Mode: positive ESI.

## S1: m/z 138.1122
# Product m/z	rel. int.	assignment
82.0652	12
89.0596	91	C4H9O2+
93.0448	4
93.0699	4
95.0603	4
96.0443	31
96.0806	5
103.0753	64	C5H11O2+
107.0603	3
109.0762	3
110.0599	40
110.0965	3
120.0445	22
120.0806	10
121.0281	8
121.0395	4
121.0653	17
121.0856	85	C5H13O3+
123.0676	15
138.1107	100	C5H16NO3+ (precursor)
What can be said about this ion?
Ion C5H16NO3+, likely [M+NH4]+ of C5H12O3; structure open. Confidence 0.95. RT 30 s.
Possible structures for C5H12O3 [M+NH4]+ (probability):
2-(2-Methoxyethoxy)ethanol, COCCOCCO: 0.42
something else: 0.58

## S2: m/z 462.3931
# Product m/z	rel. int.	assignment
95.0856	3
97.1010	2
124.0760	2
137.0592	2
139.0752	4
150.0911	13	C9H12NO+
151.0991	3
154.0862	16	C8H12NO2+
180.1018	11	C10H14NO2+
182.0809	7	C9H12NO3+
192.1017	2
376.3123	2
416.3882	100	C28H50NO+
417.3733	3
421.0540	2
426.3728	2
444.3828	65	C29H50NO2+
445.3649	2
462.3921	15	C29H52NO3+ (precursor)
Identity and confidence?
Ion formula C29H52NO3+; adduct and structure open. Confidence 0.97. RT 441 s.

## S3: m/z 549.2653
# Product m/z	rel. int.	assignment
86.0601	6	C4H8NO+
86.0964	11	C5H12N+
91.0542	2
110.0712	3
116.0704	8	C5H10NO2+
119.0489	3
120.0805	3
136.0755	100	C8H10NO+
171.0761	2
173.0923	4	C7H13N2O3+
177.1021	4
188.0703	2
197.1278	7	C10H17N2O2+
205.0964	6	C11H13N2O2+
221.0919	5	C11H13N2O3+
223.1075	19	C11H15N2O3+
225.1235	6	C11H17N2O3+
238.1177	8	C11H16N3O3+
251.1014	6	C12H15N2O4+
294.1451	2
308.1247	2
312.1537	5
325.1519	2
429.2135	7	C22H29N4O5+
447.2225	6	C22H31N4O6+
457.2078	5	C23H29N4O6+
475.2180	3
532.2390	2
549.2703	6	C25H37N6O8+ (precursor)
Best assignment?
Ion C25H37N6O8+, likely [M+H]+ of C25H36N6O8; structure open. Confidence 0.90. RT 122 s.

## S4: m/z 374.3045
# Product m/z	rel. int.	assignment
79.0543	61	C6H7+
81.0699	100	C6H9+
91.0541	70	C7H7+
93.0697	94	C7H9+
95.0853	77	C7H11+
105.0697	67	C8H9+
107.0854	68	C8H11+
109.1009	46	C8H13+
117.0696	36	C9H9+
119.0853	72	C9H11+
121.1010	68	C9H13+
123.1164	19	C9H15+
131.0852	78	C10H11+
133.1008	77	C10H13+
135.1164	45	C10H15+
143.0856	18	C11H11+
145.1009	72	C11H13+
147.1166	53	C11H15+
149.1321	18	C11H17+
157.1008	16	C12H13+
159.1166	54	C12H15+
161.1325	34	C12H17+
171.1166	19	C13H15+
173.1318	32	C13H17+
175.1480	32	C13H19+
181.0498	23
185.1322	15	C14H17+
187.1477	29	C14H19+
189.1637	18	C14H21+
199.1476	17	C15H19+
201.1632	20	C15H21+
215.1776	22
313.2513	27	C22H33O+
326.3414	18
356.2944	23	C24H38NO+
374.3046	80	C24H40NO2+ (precursor)
What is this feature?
Ion formula C24H40NO2+; adduct and structure open. Confidence 0.99. RT 347 s.

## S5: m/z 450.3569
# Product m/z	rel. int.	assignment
79.0542	2
81.0699	20	C6H9+
83.0855	2
85.0284	86	C4H5O2+
93.0697	3
95.0854	20	C7H11+
97.1010	2
107.0851	3
109.1010	10	C8H13+
119.0855	2
121.1008	2
123.1166	3
144.1019	6	C7H14NO2+
447.3464	2
450.3570	100	C27H48NO4+ (precursor)
Annotation?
Fragments are those of a acylcarnitine. Mass fits CAR 20:3, C27H47NO4, as [M+H]+. Double-bond position and branching are not determined. RT 325 s.

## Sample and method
Organism or sample type: Homo sapiens
Instrument: Q Exactive
Preparation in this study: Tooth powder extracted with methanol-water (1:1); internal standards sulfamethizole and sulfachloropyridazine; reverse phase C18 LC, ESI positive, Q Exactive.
Clinical group: no disease reported
Material: tooth powder
Method: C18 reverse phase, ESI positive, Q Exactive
Extract: methanol-water (1:1)
Study: phase2 1000 teeth
